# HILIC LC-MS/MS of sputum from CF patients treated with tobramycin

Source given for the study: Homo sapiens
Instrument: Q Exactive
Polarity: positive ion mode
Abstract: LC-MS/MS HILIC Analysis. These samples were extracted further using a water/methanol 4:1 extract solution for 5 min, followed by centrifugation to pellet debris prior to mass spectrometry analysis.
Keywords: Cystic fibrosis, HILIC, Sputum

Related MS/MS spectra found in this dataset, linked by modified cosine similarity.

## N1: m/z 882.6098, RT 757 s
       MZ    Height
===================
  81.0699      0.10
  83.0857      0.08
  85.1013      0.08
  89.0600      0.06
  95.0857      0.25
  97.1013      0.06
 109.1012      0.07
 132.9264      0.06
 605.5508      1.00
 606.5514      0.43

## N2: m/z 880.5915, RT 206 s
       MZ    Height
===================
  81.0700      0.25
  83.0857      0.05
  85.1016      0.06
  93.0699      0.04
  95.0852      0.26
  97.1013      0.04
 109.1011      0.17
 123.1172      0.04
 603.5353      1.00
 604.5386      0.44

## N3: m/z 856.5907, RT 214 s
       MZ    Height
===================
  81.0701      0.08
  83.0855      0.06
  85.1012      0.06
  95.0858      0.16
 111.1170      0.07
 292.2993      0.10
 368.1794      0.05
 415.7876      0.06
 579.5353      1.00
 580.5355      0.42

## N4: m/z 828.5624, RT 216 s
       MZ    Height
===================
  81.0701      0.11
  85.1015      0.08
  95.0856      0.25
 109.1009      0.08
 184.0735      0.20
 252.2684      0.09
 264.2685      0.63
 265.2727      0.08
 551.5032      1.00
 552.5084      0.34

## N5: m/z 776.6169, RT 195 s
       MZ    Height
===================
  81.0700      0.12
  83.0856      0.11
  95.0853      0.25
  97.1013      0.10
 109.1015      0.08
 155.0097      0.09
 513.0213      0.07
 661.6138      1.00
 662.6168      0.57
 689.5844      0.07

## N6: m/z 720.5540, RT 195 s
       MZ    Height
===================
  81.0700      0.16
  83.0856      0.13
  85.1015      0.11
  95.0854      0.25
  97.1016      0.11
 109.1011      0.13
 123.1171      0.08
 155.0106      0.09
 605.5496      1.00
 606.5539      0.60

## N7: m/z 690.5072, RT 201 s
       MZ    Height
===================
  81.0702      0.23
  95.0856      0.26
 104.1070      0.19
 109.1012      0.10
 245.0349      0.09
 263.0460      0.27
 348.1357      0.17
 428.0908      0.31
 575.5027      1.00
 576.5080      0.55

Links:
N1 vs N2: delta m/z 2.0183, +H2
N1 vs N6: delta m/z 162.0558, +C6H10O5
N1 vs N3: delta m/z 26.0191, +C2H2
N2 vs N4: delta m/z 52.0291, +C4H4
N5 vs N6: delta m/z 56.0629, +C4H8
N6 vs N7: delta m/z 30.0468, +C2H6

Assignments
N1: Lipid: PI 36:1 (C45H85O13P, [M+NH4]+). Sum composition; the individual chains are not resolved.
N2: PI 36:2, C45H83O13P, [M+NH4]+; phosphatidylinositol by its class-specific fragments. Sum composition; the individual chains are not resolved.
N6: Ion formula C39H79NO8P+; adduct and structure open. Likely class: Glycerophospholipids.
N3: phosphatidylinositol; PI 34:0; C43H83O13P; [M+NH4]+. Only the total of carbons and double bonds is known.
N4: Formula only (level 4): ion C41H83NO13P+; adduct uncertain.
N5: Ion formula C43H87NO8P+; adduct and structure open. Likely class: Glycerophospholipids. (p = 0.95)
N7: Ion formula C37H73NO8P+; adduct and structure open. Likely class: Glycerophospholipids. (p = 0.95)
